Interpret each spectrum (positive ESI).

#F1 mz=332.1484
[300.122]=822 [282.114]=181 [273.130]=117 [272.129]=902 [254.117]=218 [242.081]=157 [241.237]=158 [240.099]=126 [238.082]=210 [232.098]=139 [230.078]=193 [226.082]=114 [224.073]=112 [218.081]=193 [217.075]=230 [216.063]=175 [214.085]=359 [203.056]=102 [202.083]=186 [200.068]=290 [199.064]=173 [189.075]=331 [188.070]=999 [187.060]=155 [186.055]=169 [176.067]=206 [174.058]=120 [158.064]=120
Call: Ion formula C18H22NO5+; adduct and structure open. tR 3.0 min.

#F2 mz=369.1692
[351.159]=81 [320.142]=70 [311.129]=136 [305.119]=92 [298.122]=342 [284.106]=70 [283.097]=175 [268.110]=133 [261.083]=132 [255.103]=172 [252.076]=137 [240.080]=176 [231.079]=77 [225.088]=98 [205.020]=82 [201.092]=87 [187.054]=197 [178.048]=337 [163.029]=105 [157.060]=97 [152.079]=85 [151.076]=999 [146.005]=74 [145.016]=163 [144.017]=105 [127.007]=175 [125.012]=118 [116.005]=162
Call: Ion formula C22H25O5+; adduct and structure open. tR 3.3 min.
Chance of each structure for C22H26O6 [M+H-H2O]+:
  eudesmin, COc1ccc(C2OCC3C(c4ccc(OC)c(OC)c4)OCC23)cc1OC (28%)
  none of these (72%)

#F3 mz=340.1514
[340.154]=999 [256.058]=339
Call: Best structure, with high confidence: COc1c2c(nc3occc13)C(CC=C(C)C)(OC)C(O)CC2 (C18H23NO4, [M+Na]+). tR 3.3 min.
Chance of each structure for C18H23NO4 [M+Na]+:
  COc1c2c(nc3occc13)C(CC=C(C)C)(OC)C(O)CC2 (100%)
  none of these (0%)

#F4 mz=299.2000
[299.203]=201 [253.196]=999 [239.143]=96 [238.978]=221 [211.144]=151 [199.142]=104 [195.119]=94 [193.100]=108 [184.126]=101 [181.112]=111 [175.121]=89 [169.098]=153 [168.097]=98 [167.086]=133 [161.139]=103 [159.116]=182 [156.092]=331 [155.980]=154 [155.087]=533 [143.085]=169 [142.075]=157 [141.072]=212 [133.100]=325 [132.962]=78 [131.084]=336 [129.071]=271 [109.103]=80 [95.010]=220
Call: Ion formula C20H27O2+; adduct and structure open. tR 3.7 min.
Chance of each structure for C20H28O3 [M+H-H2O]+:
  CC(C)c1ccc2c(c1)C(O)CC1C(C)(C(=O)O)CCCC21C (30%)
  none of these (70%)

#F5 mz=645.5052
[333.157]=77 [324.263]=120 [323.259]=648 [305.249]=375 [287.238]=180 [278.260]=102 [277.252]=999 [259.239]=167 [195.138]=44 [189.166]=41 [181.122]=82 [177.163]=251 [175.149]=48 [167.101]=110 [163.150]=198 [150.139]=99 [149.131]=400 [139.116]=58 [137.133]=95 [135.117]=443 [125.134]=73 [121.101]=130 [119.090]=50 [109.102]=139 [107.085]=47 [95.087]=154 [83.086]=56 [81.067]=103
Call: Ion formula C40H69O6+; adduct and structure open. tR 3.8 min.

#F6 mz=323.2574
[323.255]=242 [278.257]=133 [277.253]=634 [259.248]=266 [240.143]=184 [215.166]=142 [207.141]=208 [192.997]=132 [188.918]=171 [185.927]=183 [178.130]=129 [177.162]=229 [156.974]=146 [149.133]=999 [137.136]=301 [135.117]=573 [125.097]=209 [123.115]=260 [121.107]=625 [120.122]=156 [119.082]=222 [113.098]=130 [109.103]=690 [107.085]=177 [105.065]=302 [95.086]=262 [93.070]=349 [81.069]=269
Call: Ion formula C20H35O3+; adduct and structure open. tR 3.8 min.
Chance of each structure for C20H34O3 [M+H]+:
  Imbricatolic Acid, C=C1CCC2C(C)(C(=O)O)CCCC2(C)C1CCC(C)CCO (39%)
  none of these (61%)

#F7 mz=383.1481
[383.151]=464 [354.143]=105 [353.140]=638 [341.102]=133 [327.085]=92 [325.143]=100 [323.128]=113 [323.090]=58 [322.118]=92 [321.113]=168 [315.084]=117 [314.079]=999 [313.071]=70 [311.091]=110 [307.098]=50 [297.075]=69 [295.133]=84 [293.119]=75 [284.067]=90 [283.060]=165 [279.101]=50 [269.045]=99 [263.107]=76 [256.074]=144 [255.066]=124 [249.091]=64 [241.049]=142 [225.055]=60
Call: Ion formula C22H23O6+; adduct and structure open. Class: Tannins. tR 4.4 min.

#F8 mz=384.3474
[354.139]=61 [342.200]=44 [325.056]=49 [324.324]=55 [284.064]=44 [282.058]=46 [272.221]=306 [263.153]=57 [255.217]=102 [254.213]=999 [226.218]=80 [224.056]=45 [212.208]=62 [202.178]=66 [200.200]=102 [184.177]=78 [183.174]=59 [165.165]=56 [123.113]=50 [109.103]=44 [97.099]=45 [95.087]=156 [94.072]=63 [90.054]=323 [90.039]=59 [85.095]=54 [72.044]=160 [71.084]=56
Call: Ion C23H46NO3+, likely [M+H]+ of C23H45NO3; structure open. tR 5.0 min.

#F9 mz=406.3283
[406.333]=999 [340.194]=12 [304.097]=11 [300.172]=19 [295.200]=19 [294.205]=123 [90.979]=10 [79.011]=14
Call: Ion C23H45NNaO3+, likely [M+Na]+ of C23H45NO3; structure open. This ion alone may not settle the call. tR 5.0 min.

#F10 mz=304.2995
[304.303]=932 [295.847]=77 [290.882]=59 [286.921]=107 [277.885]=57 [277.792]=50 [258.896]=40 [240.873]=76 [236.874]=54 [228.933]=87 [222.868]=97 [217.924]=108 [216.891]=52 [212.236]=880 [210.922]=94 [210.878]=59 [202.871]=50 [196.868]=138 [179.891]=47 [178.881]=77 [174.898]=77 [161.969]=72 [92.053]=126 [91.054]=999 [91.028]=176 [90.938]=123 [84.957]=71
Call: Ion formula C21H38N+; adduct and structure open. tR 7.8 min.

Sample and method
Instrument: Maxis II HD Bruker q-TOF
This injection: run type: standard
Project: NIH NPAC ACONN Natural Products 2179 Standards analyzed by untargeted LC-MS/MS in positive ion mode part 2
